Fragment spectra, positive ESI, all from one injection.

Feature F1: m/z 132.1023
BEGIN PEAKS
59.050 ... 4.7% = C3H7O+
62.060 ... 7.5% = C2H8NO+
70.065 ... 9.4% = C4H8N+
72.045 ... 6.6% = C3H6NO+
72.081 ... 3.0%
86.009 ... 7.3%
86.060 ... 7.1% = C4H8NO+
86.097 ... 41.6% = C5H12N+
87.959 ... 6.2%
88.076 ... 11.1% = C4H10NO+
90.055 ... 16.1% = C3H8NO2+
100.076 ... 100.0% = C5H10NO+
101.060 ... 3.9%
102.952 ... 2.4%
104.020 ... 23.4%
114.055 ... 7.6%
114.092 ... 14.7% = C6H12NO+
115.076 ... 4.2% = C6H11O2+
115.095 ... 5.1%
122.030 ... 3.6%
132.102 ... 57.3% = precursor
END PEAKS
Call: Likely formula C6H13NO2 ([M+H]+, ion C6H14NO2+). Retention time: 5.3 min.
Ranked candidates for C6H13NO2 [M+H]+: Leucine, CC(C)CC(N)C(=O)O 13% | NAE 4:0, CCCC(=O)NCCO 5% | N-(2-hydroxyethyl)-2-methylpropanamide, CC(C)C(=O)NCCO 3% | none of these 79%

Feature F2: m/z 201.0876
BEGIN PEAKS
69.070 ... 10.8% = C5H9+
70.029 ... 16.2% = C3H4NO+
72.081 ... 10.9% = C4H10N+
81.070 ... 22.5% = C6H9+
84.081 ... 26.3% = C5H10N+
95.086 ... 15.7% = C7H11+
100.957 ... 12.0%
109.101 ... 10.4%
111.045 ... 13.5% = C6H7O2+
111.092 ... 43.5% = C6H11N2+
114.055 ... 100.0% = C5H8NO2+
121.032 ... 15.4%
123.081 ... 16.7%
155.118 ... 34.6%
159.113 ... 19.3%
173.128 ... 10.9%
183.023 ... 12.6%
187.064 ... 9.1%
198.822 ... 10.2%
198.846 ... 10.5%
END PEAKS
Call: Composition C8H13N2O4+; not identified further. Retention time: 5.3 min.

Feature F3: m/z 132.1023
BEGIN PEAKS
58.066 ... 2.8%
62.060 ... 9.1% = C2H8NO+
70.065 ... 7.5% = C4H8N+
72.045 ... 6.8% = C3H6NO+
86.009 ... 5.7%
86.060 ... 8.6% = C4H8NO+
86.097 ... 40.3% = C5H12N+
87.959 ... 7.2%
88.076 ... 10.5% = C4H10NO+
90.055 ... 17.1% = C3H8NO2+
100.076 ... 100.0% = C5H10NO+
104.019 ... 15.4%
114.004 ... 2.6%
114.055 ... 6.1%
114.092 ... 13.6% = C6H12NO+
115.076 ... 6.8% = C6H11O2+
115.095 ... 5.9%
122.030 ... 5.9%
132.102 ... 54.1% = precursor
END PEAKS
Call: Likely formula C6H13NO2 ([M+H]+, ion C6H14NO2+). Retention time: 5.3 min.
Ranked candidates for C6H13NO2 [M+H]+: Leucine, CC(C)CC(N)C(=O)O 13% | NAE 4:0, CCCC(=O)NCCO 5% | N-(2-hydroxyethyl)-2-methylpropanamide, CC(C)C(=O)NCCO 3% | none of these 79%

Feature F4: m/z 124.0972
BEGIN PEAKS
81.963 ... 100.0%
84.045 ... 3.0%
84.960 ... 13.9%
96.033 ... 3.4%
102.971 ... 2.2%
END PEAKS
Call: No annotation. Retention time: 5.4 min.

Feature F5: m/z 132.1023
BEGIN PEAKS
62.060 ... 9.5% = C2H8NO+
69.070 ... 3.1%
70.065 ... 8.0% = C4H8N+
71.049 ... 2.9%
72.045 ... 5.6% = C3H6NO+
72.081 ... 2.8%
86.009 ... 5.4%
86.060 ... 7.5% = C4H8NO+
86.097 ... 37.5% = C5H12N+
87.028 ... 2.7%
87.959 ... 3.2%
88.076 ... 9.5% = C4H10NO+
90.055 ... 15.9% = C3H8NO2+
96.034 ... 11.1%
100.076 ... 100.0% = C5H10NO+
104.020 ... 14.6%
105.039 ... 4.2%
114.055 ... 8.3%
114.092 ... 13.7% = C6H12NO+
115.076 ... 6.4% = C6H11O2+
115.095 ... 4.8%
132.102 ... 51.4% = precursor
END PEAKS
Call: Likely formula C6H13NO2 ([M+H]+, ion C6H14NO2+). Retention time: 5.4 min.
Ranked candidates for C6H13NO2 [M+H]+: Leucine, CC(C)CC(N)C(=O)O 13% | NAE 4:0, CCCC(=O)NCCO 5% | N-(2-hydroxyethyl)-2-methylpropanamide, CC(C)C(=O)NCCO 3% | none of these 79%

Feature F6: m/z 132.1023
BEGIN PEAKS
60.045 ... 2.4%
62.060 ... 8.1% = C2H8NO+
69.070 ... 2.8%
70.065 ... 7.2% = C4H8N+
72.045 ... 5.7% = C3H6NO+
72.081 ... 3.6%
86.009 ... 2.3%
86.060 ... 7.0% = C4H8NO+
86.097 ... 42.1% = C5H12N+
87.959 ... 4.9%
88.076 ... 7.7% = C4H10NO+
90.055 ... 12.6% = C3H8NO2+
96.033 ... 6.4%
100.076 ... 100.0% = C5H10NO+
104.019 ... 13.5%
104.093 ... 2.1%
114.055 ... 7.4%
114.092 ... 13.3% = C6H12NO+
115.075 ... 2.4%
115.095 ... 3.3%
122.030 ... 5.0%
132.102 ... 47.1% = precursor
END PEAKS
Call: Likely formula C6H13NO2 ([M+H]+, ion C6H14NO2+). Retention time: 5.5 min.
Ranked candidates for C6H13NO2 [M+H]+: Leucine, CC(C)CC(N)C(=O)O 13% | NAE 4:0, CCCC(=O)NCCO 5% | N-(2-hydroxyethyl)-2-methylpropanamide, CC(C)C(=O)NCCO 3% | none of these 79%

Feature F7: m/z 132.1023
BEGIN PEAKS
58.066 ... 2.1%
62.060 ... 6.2% = C2H8NO+
70.065 ... 5.9% = C4H8N+
72.045 ... 6.2% = C3H6NO+
86.009 ... 4.7%
86.060 ... 5.2% = C4H8NO+
86.097 ... 44.4% = C5H12N+
87.044 ... 2.2%
87.960 ... 4.3%
88.076 ... 7.4% = C4H10NO+
90.055 ... 14.2% = C3H8NO2+
100.076 ... 100.0% = C5H10NO+
104.020 ... 10.7%
114.055 ... 6.3%
114.092 ... 13.8% = C6H12NO+
115.076 ... 5.7% = C6H11O2+
115.095 ... 4.9%
122.030 ... 4.4%
132.102 ... 48.5% = precursor
END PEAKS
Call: Likely formula C6H13NO2 ([M+H]+, ion C6H14NO2+). Retention time: 5.5 min.
Ranked candidates for C6H13NO2 [M+H]+: Leucine, CC(C)CC(N)C(=O)O 13% | NAE 4:0, CCCC(=O)NCCO 5% | N-(2-hydroxyethyl)-2-methylpropanamide, CC(C)C(=O)NCCO 3% | none of these 79%

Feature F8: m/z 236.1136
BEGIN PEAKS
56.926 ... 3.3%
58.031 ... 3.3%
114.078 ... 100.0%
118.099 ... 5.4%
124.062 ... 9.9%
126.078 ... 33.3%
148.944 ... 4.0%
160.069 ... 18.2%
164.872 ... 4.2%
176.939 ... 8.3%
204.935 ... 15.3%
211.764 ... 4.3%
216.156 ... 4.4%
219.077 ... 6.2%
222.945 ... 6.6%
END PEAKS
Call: Unknown. Retention time: 5.6 min.

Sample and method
Instrument: Q Exactive
Preparation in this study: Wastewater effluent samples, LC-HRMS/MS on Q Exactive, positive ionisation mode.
Material: wastewater effluent
Method: positive mode LC-MS/MS Q Exactive
Data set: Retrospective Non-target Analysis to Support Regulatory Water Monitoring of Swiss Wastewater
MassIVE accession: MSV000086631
